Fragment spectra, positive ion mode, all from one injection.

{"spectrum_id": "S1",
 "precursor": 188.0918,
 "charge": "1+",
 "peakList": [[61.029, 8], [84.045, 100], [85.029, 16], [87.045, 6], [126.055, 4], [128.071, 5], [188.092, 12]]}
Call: The ion is C8H14NO4+. Estimated probability 1.00. CE 27.5.
Peak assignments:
61.029 C2H5O2+
84.045 C4H6NO+
85.029 C4H5O2+
87.045 C4H7O2+
126.055 C6H8NO2+ loss of C2H6O2
128.071 C6H10NO2+ loss of C2H4O2
188.092 C8H14NO4+ precursor

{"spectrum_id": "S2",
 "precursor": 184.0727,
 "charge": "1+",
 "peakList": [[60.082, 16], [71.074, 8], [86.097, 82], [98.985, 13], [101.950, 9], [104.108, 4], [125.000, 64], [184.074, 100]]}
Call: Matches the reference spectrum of Phosphocholine. Formula C5H15NO4P, ion [M]+, structure C[N+](C)(C)CCOP(=O)(O)O. Belongs to Organonitrogen compounds. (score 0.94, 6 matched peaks). CE 27.5.
Peak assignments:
60.082 C3H10N+ protonated trimethylamine
86.097 C5H12N+ loss of H3PO4
98.985 H4O4P+ loss of C5H11N
104.108 C5H14NO+ choline
125.000 C2H6O4P+ loss of C3H9N
184.074 C5H15NO4P+ precursor

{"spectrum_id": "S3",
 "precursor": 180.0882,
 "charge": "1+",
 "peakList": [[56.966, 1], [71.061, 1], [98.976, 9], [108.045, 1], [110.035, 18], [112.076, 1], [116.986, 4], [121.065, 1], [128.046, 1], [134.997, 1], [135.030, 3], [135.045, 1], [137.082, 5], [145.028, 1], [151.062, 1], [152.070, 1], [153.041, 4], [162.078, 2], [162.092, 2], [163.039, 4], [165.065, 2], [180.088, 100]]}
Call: Ion C7H10N5O+, likely [M+H]+ of C7H9N5O; structure open. Class: Imidazopyrimidines. Estimated probability 0.91. CE 27.5.
Ranked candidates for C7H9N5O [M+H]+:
CN(C)c1nc2nc[nH]c2c(=O)[nH]1 50%
other 50%
Peak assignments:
71.061 C3H7N2+
110.035 C4H4N3O+ loss of C3H6N2
135.030 C5H3N4O+ loss of C2H7N
137.082 C6H9N4+ loss of HNCO
151.062 C6H7N4O+ loss of CH3N
162.078 C7H8N5+ loss of H2O
165.065 C6H7N5O+•
180.088 C7H10N5O+ precursor

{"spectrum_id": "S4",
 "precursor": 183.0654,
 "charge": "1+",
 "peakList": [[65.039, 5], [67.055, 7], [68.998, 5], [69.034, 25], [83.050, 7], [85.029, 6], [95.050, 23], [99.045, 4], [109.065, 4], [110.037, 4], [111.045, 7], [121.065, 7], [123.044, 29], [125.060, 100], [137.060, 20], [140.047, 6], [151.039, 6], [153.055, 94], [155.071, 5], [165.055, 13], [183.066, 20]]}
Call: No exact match. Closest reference: Vanillin, COc1cc(C=O)ccc1O ([M+H]+ 153.0546), shifted by +30.0106 (+CH2O). So [M+H]+ of C9H10O4. The formula is firmer than the structure. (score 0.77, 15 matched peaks). CE 27.5.
Peak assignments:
65.039 C5H5+
67.055 C5H7+
69.034 C4H5O+
83.050 C5H7O+
85.029 C4H5O2+ loss of C5H6O2
95.050 C6H7O+ loss of C3H4O3
99.045 C5H7O2+ loss of C4H4O2
109.065 C7H9O+ loss of C2H2O3
111.045 C6H7O2+ loss of C3H4O2
123.044 C7H7O2+ loss of C2H4O2
125.060 C7H9O2+ loss of C2H2O2
137.060 C8H9O2+ loss of CH2O2
153.055 C8H9O3+ loss of CH2O
165.055 C9H9O3+ loss of H2O
183.066 C9H11O4+ precursor

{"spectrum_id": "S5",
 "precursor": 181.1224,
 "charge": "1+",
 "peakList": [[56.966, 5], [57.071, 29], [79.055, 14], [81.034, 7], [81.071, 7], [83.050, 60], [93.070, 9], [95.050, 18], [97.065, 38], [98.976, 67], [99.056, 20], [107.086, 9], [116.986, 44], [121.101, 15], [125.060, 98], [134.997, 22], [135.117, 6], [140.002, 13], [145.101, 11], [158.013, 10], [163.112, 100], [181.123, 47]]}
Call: Ion C11H17O2+, likely [M+H]+ of C11H16O2; structure open. Estimated probability 0.95. CE 27.5.
Peak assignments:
57.071 C4H9+
79.055 C6H7+
81.034 C5H5O+
81.071 C6H9+
83.050 C5H7O+ loss of C6H10O
93.070 C7H9+ loss of C4H8O2
95.050 C6H7O+ loss of C5H10O
97.065 C6H9O+ loss of C5H8O
107.086 C8H11+ loss of C3H6O2
121.101 C9H13+ loss of C2H4O2
125.060 C7H9O2+ loss of C4H8
135.117 C10H15+ loss of CH2O2
145.101 C11H13+ loss of 2 H2O
163.112 C11H15O+ loss of H2O
181.123 C11H17O2+ precursor

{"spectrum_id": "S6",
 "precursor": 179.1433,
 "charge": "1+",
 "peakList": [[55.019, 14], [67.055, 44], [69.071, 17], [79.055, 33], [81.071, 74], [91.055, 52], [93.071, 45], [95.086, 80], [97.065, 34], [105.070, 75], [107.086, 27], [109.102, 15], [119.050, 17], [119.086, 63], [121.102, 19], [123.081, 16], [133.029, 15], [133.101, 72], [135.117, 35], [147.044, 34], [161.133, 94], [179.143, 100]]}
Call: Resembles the [M+H-2H2O]+ spectrum of 12-Hydroxy lauric acid (O=C(O)CCCCCCCCCCCO, m/z 181.1587); the precursor differs by -H2. Ion formula C12H19O+. The formula is firmer than the structure. CE 27.5.
Peak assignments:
55.019 C3H3O+
67.055 C5H7+
69.071 C5H9+
79.055 C6H7+
81.071 C6H9+ loss of C6H10O
91.055 C7H7+ loss of C5H12O
93.071 C7H9+ loss of C5H10O
95.086 C7H11+ loss of C5H8O
97.065 C6H9O+ loss of C6H10
105.070 C8H9+ loss of C4H10O
107.086 C8H11+ loss of C4H8O
109.102 C8H13+ loss of C4H6O
119.086 C9H11+ loss of C3H8O
121.102 C9H13+ loss of C3H6O
123.081 C8H11O+ loss of C4H8
133.101 C10H13+ loss of C2H6O
135.117 C10H15+ loss of C2H4O
161.133 C12H17+ loss of H2O
179.143 C12H19O+ precursor

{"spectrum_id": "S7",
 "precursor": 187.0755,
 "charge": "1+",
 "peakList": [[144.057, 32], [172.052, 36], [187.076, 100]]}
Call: The ion is C12H11O2+. Estimated probability 1.00. CE 27.5.
Peak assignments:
144.057 C10H8O+•
172.052 C11H8O2+•
187.076 C12H11O2+ precursor

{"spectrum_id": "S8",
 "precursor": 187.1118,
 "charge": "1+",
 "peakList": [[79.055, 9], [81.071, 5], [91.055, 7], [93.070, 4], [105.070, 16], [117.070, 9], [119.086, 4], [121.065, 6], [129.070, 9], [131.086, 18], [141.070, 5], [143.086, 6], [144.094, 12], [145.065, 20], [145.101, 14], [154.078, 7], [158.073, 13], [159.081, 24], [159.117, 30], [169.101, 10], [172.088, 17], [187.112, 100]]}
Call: The ion is C13H15O+. Estimated probability 0.99. CE 27.5.
Peak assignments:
79.055 C6H7+
81.071 C6H9+
91.055 C7H7+ loss of C6H8O
93.070 C7H9+ loss of C6H6O
105.070 C8H9+ loss of C5H6O
117.070 C9H9+ loss of C4H6O
119.086 C9H11+ loss of C4H4O
121.065 C8H9O+ loss of C5H6
129.070 C10H9+ loss of C3H6O
131.086 C10H11+ loss of C3H4O
141.070 C11H9+ loss of C2H6O
143.086 C11H11+ loss of C2H4O
144.094 C11H12+•
145.065 C10H9O+ loss of C3H6
145.101 C11H13+ loss of C2H2O
154.078 C12H10+•
158.073 C11H10O+•
159.081 C11H11O+ loss of C2H4
159.117 C12H15+ loss of CO
169.101 C13H13+ loss of H2O
172.088 C12H12O+•
187.112 C13H15O+ precursor

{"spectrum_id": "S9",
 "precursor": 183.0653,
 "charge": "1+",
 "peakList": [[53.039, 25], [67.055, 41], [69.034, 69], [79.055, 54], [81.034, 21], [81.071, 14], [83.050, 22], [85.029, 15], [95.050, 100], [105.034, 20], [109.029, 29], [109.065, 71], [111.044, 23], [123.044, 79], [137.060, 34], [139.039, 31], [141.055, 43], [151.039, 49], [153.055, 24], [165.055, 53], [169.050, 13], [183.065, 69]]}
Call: The ion is C9H11O4+. Estimated probability 1.00. CE 27.5.
Peak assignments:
53.039 C4H5+
67.055 C5H7+
69.034 C4H5O+
79.055 C6H7+
81.034 C5H5O+
81.071 C6H9+
83.050 C5H7O+
85.029 C4H5O2+ loss of C5H6O2
95.050 C6H7O+ loss of C3H4O3
105.034 C7H5O+ loss of C2H6O3
109.029 C6H5O2+ loss of C3H6O2
109.065 C7H9O+ loss of C2H2O3
111.044 C6H7O2+ loss of C3H4O2
123.044 C7H7O2+ loss of C2H4O2
137.060 C8H9O2+ loss of CH2O2
139.039 C7H7O3+ loss of C2H4O
141.055 C7H9O3+ loss of C2H2O
151.039 C8H7O3+ loss of CH4O
153.055 C8H9O3+ loss of CH2O
165.055 C9H9O3+ loss of H2O
169.050 C8H9O4+ loss of CH2
183.065 C9H11O4+ precursor

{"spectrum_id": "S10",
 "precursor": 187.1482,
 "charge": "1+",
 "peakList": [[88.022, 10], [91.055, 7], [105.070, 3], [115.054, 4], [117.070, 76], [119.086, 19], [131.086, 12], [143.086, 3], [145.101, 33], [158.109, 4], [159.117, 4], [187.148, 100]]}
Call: The ion is C14H19+. Estimated probability 0.99. CE 27.5.
Peak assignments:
91.055 C7H7+ loss of C7H12
105.070 C8H9+ loss of C6H10
115.054 C9H7+ loss of C5H12
117.070 C9H9+ loss of C5H10
119.086 C9H11+ loss of C5H8
131.086 C10H11+ loss of C4H8
143.086 C11H11+ loss of C3H8
145.101 C11H13+ loss of C3H6
159.117 C12H15+ loss of C2H4
187.148 C14H19+ precursor

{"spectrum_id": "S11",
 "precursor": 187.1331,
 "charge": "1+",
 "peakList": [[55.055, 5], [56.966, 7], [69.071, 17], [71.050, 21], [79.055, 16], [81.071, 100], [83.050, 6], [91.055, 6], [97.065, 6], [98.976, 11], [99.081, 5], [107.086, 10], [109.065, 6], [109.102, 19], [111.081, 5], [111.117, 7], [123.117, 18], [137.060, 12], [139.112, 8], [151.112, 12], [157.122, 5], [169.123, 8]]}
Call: The ion is C10H19O3+. Estimated probability 1.00. CE 27.5.
Peak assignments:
55.055 C4H7+
69.071 C5H9+
71.050 C4H7O+
79.055 C6H7+
81.071 C6H9+
83.050 C5H7O+
91.055 C7H7+ loss of C3H12O3
97.065 C6H9O+ loss of C4H10O2
99.081 C6H11O+ loss of C4H8O2
107.086 C8H11+ loss of C2H8O3
109.065 C7H9O+ loss of C3H10O2
109.102 C8H13+ loss of C2H6O3
111.081 C7H11O+ loss of C3H8O2
111.117 C8H15+ loss of C2H4O3
123.117 C9H15+ loss of CH2O2 + H2O
139.112 C9H15O+ loss of CH4O2
151.112 C10H15O+ loss of 2 H2O
157.122 C9H17O2+ loss of CH2O
169.123 C10H17O2+ loss of H2O

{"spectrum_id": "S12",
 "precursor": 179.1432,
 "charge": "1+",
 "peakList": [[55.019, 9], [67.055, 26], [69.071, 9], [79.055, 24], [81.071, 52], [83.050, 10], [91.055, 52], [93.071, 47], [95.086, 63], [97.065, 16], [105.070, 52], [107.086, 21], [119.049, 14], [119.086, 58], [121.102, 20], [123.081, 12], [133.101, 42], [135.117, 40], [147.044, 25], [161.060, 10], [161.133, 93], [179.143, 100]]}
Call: The ion is C12H19O+. Estimated probability 1.00. CE 27.5.
Ranked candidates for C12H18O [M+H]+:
2-(cyclohexen-1-yl)cyclohexan-1-one, O=C1CCCCC1C1=CCCCC1 11%
other 89%
Peak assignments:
55.019 C3H3O+
67.055 C5H7+
69.071 C5H9+
79.055 C6H7+
81.071 C6H9+ loss of C6H10O
83.050 C5H7O+ loss of C7H12
91.055 C7H7+ loss of C5H12O
93.071 C7H9+ loss of C5H10O
95.086 C7H11+ loss of C5H8O
97.065 C6H9O+ loss of C6H10
105.070 C8H9+ loss of C4H10O
107.086 C8H11+ loss of C4H8O
119.086 C9H11+ loss of C3H8O
121.102 C9H13+ loss of C3H6O
123.081 C8H11O+ loss of C4H8
133.101 C10H13+ loss of C2H6O
135.117 C10H15+ loss of C2H4O
161.133 C12H17+ loss of H2O
179.143 C12H19O+ precursor

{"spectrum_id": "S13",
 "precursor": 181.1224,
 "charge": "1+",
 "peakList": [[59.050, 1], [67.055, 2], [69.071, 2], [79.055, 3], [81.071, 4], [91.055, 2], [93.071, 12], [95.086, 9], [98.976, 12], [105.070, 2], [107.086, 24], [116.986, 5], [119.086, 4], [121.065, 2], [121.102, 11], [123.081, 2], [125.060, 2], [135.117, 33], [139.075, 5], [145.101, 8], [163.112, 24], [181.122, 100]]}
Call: [M+H]+, C11H16O2, C12=CC(=O)OC1(C)CCCC2(C)C, Dihydroactinidiolide [level 2]. Belongs to Organoheterocyclic compounds / Benzofurans. CE 27.5.
Peak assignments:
59.050 C3H7O+
67.055 C5H7+
69.071 C5H9+
79.055 C6H7+
81.071 C6H9+
91.055 C7H7+ loss of C4H10O2
93.071 C7H9+ loss of C4H8O2
95.086 C7H11+ loss of C4H6O2
105.070 C8H9+ loss of C3H8O2
107.086 C8H11+ loss of C3H6O2
119.086 C9H11+ loss of C2H6O2
121.065 C8H9O+ loss of C3H8O
121.102 C9H13+ loss of C2H4O2
123.081 C8H11O+ loss of C3H6O
125.060 C7H9O2+ loss of C4H8
135.117 C10H15+ loss of CH2O2
139.075 C8H11O2+ loss of C3H6
145.101 C11H13+ loss of 2 H2O
163.112 C11H15O+ loss of H2O
181.122 C11H17O2+ precursor

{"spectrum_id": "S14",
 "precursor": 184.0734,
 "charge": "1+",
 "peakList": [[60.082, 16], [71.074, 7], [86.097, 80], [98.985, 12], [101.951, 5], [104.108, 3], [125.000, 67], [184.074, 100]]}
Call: C5H15NO4P, seen as [M]+. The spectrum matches Phosphocholine, C[N+](C)(C)CCOP(=O)(O)O (MSI level 2). Stereochemistry is not determined. Compound class: Organic nitrogen compounds / Organonitrogen compounds. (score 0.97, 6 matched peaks). CE 27.5.
Peak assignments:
60.082 C3H10N+ protonated trimethylamine
86.097 C5H12N+ loss of H3PO4
98.985 H4O4P+ loss of C5H11N
104.108 C5H14NO+ choline
125.000 C2H6O4P+ loss of C3H9N
184.074 C5H15NO4P+ precursor

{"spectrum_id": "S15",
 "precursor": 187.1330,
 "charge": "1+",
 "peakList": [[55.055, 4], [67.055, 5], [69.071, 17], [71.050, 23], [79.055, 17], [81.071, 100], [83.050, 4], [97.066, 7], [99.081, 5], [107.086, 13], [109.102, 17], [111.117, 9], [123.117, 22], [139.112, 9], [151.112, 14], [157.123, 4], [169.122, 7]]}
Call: The ion is C10H19O3+. Estimated probability 1.00. CE 27.5.
Peak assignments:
55.055 C4H7+
67.055 C5H7+
69.071 C5H9+
71.050 C4H7O+
79.055 C6H7+
81.071 C6H9+
83.050 C5H7O+
97.066 C6H9O+ loss of C4H10O2
99.081 C6H11O+ loss of C4H8O2
107.086 C8H11+ loss of C2H8O3
109.102 C8H13+ loss of C2H6O3
111.117 C8H15+ loss of C2H4O3
123.117 C9H15+ loss of CH2O2 + H2O
139.112 C9H15O+ loss of CH4O2
151.112 C10H15O+ loss of 2 H2O
157.123 C9H17O2+ loss of CH2O
169.122 C10H17O2+ loss of H2O

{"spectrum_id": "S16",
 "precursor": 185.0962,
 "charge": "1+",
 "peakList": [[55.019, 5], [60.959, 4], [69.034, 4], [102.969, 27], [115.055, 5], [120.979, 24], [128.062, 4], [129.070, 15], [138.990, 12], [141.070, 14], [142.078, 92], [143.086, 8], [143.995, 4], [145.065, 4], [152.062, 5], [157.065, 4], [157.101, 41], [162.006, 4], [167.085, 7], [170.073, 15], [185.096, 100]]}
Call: The ion is C13H13O+. Estimated probability 1.00. CE 27.5.
Peak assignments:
55.019 C3H3O+
69.034 C4H5O+
115.055 C9H7+ loss of C4H6O
129.070 C10H9+ loss of C3H4O
141.070 C11H9+ loss of C2H4O
142.078 C11H10+•
143.086 C11H11+ loss of C2H2O
145.065 C10H9O+ loss of C3H4
157.065 C11H9O+ loss of C2H4
157.101 C12H13+ loss of CO
167.085 C13H11+ loss of H2O
170.073 C12H10O+•
185.096 C13H13O+ precursor

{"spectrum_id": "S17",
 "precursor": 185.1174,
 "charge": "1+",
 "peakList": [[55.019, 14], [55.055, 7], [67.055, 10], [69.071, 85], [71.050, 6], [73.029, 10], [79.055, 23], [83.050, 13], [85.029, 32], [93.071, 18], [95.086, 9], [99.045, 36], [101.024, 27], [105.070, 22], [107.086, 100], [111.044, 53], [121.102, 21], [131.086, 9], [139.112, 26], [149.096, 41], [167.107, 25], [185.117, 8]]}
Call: The ion is C10H17O3+. Estimated probability 1.00. CE 27.5.
Peak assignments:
55.019 C3H3O+
55.055 C4H7+
67.055 C5H7+
69.071 C5H9+
71.050 C4H7O+
73.029 C3H5O2+
79.055 C6H7+
83.050 C5H7O+
85.029 C4H5O2+
93.071 C7H9+ loss of C3H8O3
95.086 C7H11+ loss of C3H6O3
99.045 C5H7O2+ loss of C5H10O
101.024 C4H5O3+ loss of C6H12
105.070 C8H9+ loss of C2H8O3
107.086 C8H11+ loss of C2H6O3
111.044 C6H7O2+ loss of C4H10O
121.102 C9H13+ loss of CH2O2 + H2O
131.086 C10H11+ loss of 3 H2O
139.112 C9H15O+ loss of CH2O2
149.096 C10H13O+ loss of 2 H2O
167.107 C10H15O2+ loss of H2O
185.117 C10H17O3+ precursor

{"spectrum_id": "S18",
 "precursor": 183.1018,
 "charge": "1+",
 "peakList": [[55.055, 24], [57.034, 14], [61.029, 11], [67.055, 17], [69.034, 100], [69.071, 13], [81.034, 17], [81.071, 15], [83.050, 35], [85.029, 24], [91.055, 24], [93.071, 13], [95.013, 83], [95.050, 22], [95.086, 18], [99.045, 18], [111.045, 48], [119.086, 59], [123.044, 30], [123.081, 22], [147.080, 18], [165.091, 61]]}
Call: Ion C10H15O3+, likely [M+H]+ of C10H14O3; structure open. Estimated probability 0.96. CE 27.5.
Ranked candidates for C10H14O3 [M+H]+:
6-(2-hydroxypentyl)pyran-2-one, CCCC(O)Cc1cccc(=O)o1 8%
6-(3-hydroxypentyl)pyran-2-one, CCC(O)CCc1cccc(=O)o1 6%
other 86%
Peak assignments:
55.055 C4H7+
57.034 C3H5O+
61.029 C2H5O2+
67.055 C5H7+
69.034 C4H5O+
69.071 C5H9+
81.034 C5H5O+
81.071 C6H9+
83.050 C5H7O+
85.029 C4H5O2+ loss of C6H10O
91.055 C7H7+ loss of C3H8O3
93.071 C7H9+ loss of C3H6O3
95.013 C5H3O2+ loss of C5H12O
95.050 C6H7O+ loss of C4H8O2
95.086 C7H11+ loss of C3H4O3
99.045 C5H7O2+ loss of C5H8O
111.045 C6H7O2+ loss of C4H8O
119.086 C9H11+ loss of CH2O2 + H2O
123.044 C7H7O2+ loss of C3H8O
123.081 C8H11O+ loss of C2H4O2
147.080 C10H11O+ loss of 2 H2O
165.091 C10H13O2+ loss of H2O

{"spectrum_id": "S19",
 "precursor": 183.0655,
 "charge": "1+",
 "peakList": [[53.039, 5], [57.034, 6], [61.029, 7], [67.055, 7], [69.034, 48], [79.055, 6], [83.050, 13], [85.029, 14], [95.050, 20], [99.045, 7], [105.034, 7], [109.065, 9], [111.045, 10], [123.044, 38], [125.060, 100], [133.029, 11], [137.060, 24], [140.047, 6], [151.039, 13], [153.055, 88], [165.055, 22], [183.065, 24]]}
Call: Ion C9H11O4+, likely [M+H]+ of C9H10O4; structure open. Estimated probability 0.93. CE 27.5.
Ranked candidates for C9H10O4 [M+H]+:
2-(2-hydroxyethyl)-5-methoxycyclohexa-2,5-diene-1,4-dione, COC1=CC(=O)C(CCO)=CC1=O 21%
COC1=C(C)C(=O)C(CO)=CC1=O 4%
other 75%
Peak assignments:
53.039 C4H5+
57.034 C3H5O+
61.029 C2H5O2+
67.055 C5H7+
69.034 C4H5O+
79.055 C6H7+
83.050 C5H7O+
85.029 C4H5O2+ loss of C5H6O2
95.050 C6H7O+ loss of C3H4O3
99.045 C5H7O2+ loss of C4H4O2
105.034 C7H5O+ loss of C2H6O3
109.065 C7H9O+ loss of C2H2O3
111.045 C6H7O2+ loss of C3H4O2
123.044 C7H7O2+ loss of C2H4O2
125.060 C7H9O2+ loss of C2H2O2
133.029 C8H5O2+ loss of CH6O2
137.060 C8H9O2+ loss of CH2O2
151.039 C8H7O3+ loss of CH4O
153.055 C8H9O3+ loss of CH2O
165.055 C9H9O3+ loss of H2O
183.065 C9H11O4+ precursor

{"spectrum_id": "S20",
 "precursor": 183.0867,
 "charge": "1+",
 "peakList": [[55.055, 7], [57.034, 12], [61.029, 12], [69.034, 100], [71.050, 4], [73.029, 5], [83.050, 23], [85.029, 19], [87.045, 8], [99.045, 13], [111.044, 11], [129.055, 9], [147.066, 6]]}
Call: Tentative: Mannitol (C6H14O6, [M+H]+), OCC(O)C(O)C(O)C(O)CO, or a close isomer. Class: Organic oxygen compounds > Organooxygen compounds. CE 27.5.
Peak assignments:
55.055 C4H7+
57.034 C3H5O+
61.029 C2H5O2+
69.034 C4H5O+
71.050 C4H7O+
73.029 C3H5O2+
83.050 C5H7O+
85.029 C4H5O2+ loss of C2H10O4
87.045 C4H7O2+ loss of C2H8O4
99.045 C5H7O2+ loss of CH8O4
111.044 C6H7O2+ loss of H8O4
129.055 C6H9O3+ loss of 3 H2O
147.066 C6H11O4+ loss of 2 H2O

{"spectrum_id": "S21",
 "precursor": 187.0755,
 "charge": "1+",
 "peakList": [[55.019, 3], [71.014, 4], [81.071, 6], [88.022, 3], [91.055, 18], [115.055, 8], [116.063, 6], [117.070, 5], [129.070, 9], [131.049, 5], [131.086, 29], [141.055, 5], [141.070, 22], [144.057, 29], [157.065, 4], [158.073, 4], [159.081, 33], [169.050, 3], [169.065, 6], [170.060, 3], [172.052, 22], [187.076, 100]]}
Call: The ion is C12H11O2+. Estimated probability 1.00. CE 27.5.
Peak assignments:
55.019 C3H3O+
71.014 C3H3O2+
91.055 C7H7+ loss of C5H4O2
115.055 C9H7+ loss of C3H4O2
116.063 C9H8+•
117.070 C9H9+ loss of C3H2O2
129.070 C10H9+ loss of C2H2O2
131.049 C9H7O+ loss of C3H4O
131.086 C10H11+ loss of C2O2
141.070 C11H9+ loss of CH2O2
144.057 C10H8O+•
157.065 C11H9O+ loss of CH2O
158.073 C11H10O+•
159.081 C11H11O+ loss of CO
169.065 C12H9O+ loss of H2O
172.052 C11H8O2+•
187.076 C12H11O2+ precursor

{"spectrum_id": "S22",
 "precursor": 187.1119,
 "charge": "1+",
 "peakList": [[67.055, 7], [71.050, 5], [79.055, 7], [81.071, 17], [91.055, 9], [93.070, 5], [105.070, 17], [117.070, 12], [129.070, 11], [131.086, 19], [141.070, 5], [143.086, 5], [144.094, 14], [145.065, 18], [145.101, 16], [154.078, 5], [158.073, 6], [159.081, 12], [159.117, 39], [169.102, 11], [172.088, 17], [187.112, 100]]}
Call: The ion is C13H15O+. Estimated probability 0.99. CE 27.5.
Peak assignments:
67.055 C5H7+
71.050 C4H7O+
79.055 C6H7+
81.071 C6H9+
91.055 C7H7+ loss of C6H8O
93.070 C7H9+ loss of C6H6O
105.070 C8H9+ loss of C5H6O
117.070 C9H9+ loss of C4H6O
129.070 C10H9+ loss of C3H6O
131.086 C10H11+ loss of C3H4O
141.070 C11H9+ loss of C2H6O
143.086 C11H11+ loss of C2H4O
144.094 C11H12+•
145.065 C10H9O+ loss of C3H6
145.101 C11H13+ loss of C2H2O
154.078 C12H10+•
158.073 C11H10O+•
159.081 C11H11O+ loss of C2H4
159.117 C12H15+ loss of CO
169.102 C13H13+ loss of H2O
172.088 C12H12O+•
187.112 C13H15O+ precursor

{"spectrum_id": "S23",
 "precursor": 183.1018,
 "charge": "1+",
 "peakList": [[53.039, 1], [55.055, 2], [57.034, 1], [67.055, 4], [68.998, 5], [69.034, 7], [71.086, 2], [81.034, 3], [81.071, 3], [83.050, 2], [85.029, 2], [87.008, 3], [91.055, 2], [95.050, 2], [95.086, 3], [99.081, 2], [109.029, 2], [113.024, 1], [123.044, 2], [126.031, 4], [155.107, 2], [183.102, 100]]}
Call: Ion C10H15O3+, likely [M+H]+ of C10H14O3; structure open. Class: Pyrans. Estimated probability 1.00. CE 27.5.
Ranked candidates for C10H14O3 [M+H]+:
4-hydroxy-6-pentylpyran-2-one, CCCCCc1cc(O)cc(=O)o1 44%
Fistupyrone, CC(C)CCc1cc(O)cc(=O)o1 4%
CCC(C)Cc1cc(O)cc(=O)o1 (in silico) 4%
CCCCCc1oc(=O)ccc1O (in silico) 3%
other 45%
Peak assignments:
53.039 C4H5+
55.055 C4H7+
57.034 C3H5O+
67.055 C5H7+
68.998 C3HO2+
69.034 C4H5O+
71.086 C5H11+
81.034 C5H5O+
81.071 C6H9+
83.050 C5H7O+
85.029 C4H5O2+ loss of C6H10O
87.008 C3H3O3+ loss of C7H12
91.055 C7H7+ loss of C3H8O3
95.050 C6H7O+ loss of C4H8O2
95.086 C7H11+ loss of C3H4O3
99.081 C6H11O+ loss of C4H4O2
109.029 C6H5O2+ loss of C4H10O
113.024 C5H5O3+ loss of C5H10
123.044 C7H7O2+ loss of C3H8O
126.031 C6H6O3+•
155.107 C9H15O2+ loss of CO
183.102 C10H15O3+ precursor

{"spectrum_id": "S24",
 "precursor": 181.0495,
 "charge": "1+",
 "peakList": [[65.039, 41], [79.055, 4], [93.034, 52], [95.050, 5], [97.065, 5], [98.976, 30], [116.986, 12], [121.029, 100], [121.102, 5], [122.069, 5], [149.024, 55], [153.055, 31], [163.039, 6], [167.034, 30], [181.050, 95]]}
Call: The ion is C9H9O4+. Estimated probability 1.00. CE 27.5.
Peak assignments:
65.039 C5H5+
79.055 C6H7+
93.034 C6H5O+ loss of C3H4O3
95.050 C6H7O+ loss of C3H2O3
97.065 C6H9O+ loss of C3O3
121.029 C7H5O2+ loss of C2H4O2
149.024 C8H5O3+ loss of CH4O
153.055 C8H9O3+ loss of CO
163.039 C9H7O3+ loss of H2O
167.034 C8H7O4+ loss of CH2
181.050 C9H9O4+ precursor

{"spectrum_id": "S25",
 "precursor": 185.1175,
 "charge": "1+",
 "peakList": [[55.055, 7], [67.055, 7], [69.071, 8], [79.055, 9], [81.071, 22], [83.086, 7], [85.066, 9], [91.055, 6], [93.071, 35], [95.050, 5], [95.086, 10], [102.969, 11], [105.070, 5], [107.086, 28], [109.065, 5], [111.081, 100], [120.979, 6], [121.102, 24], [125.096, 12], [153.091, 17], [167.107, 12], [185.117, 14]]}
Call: Ion C10H17O3+, likely [M+H]+ of C10H16O3; structure open. Estimated probability 0.74. CE 27.5.
Peak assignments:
55.055 C4H7+
67.055 C5H7+
69.071 C5H9+
79.055 C6H7+
81.071 C6H9+
83.086 C6H11+
85.066 C5H9O+
91.055 C7H7+ loss of C3H10O3
93.071 C7H9+ loss of C3H8O3
95.050 C6H7O+ loss of C4H10O2
95.086 C7H11+ loss of C3H6O3
105.070 C8H9+ loss of C2H8O3
107.086 C8H11+ loss of C2H6O3
109.065 C7H9O+ loss of C3H8O2
111.081 C7H11O+ loss of C3H6O2
121.102 C9H13+ loss of CH2O2 + H2O
125.096 C8H13O+ loss of C2H4O2
153.091 C9H13O2+ loss of CH4O
167.107 C10H15O2+ loss of H2O
185.117 C10H17O3+ precursor

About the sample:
Species named by the depositors: Osmanthus fragrans
Acquired on: Q Exactive
Data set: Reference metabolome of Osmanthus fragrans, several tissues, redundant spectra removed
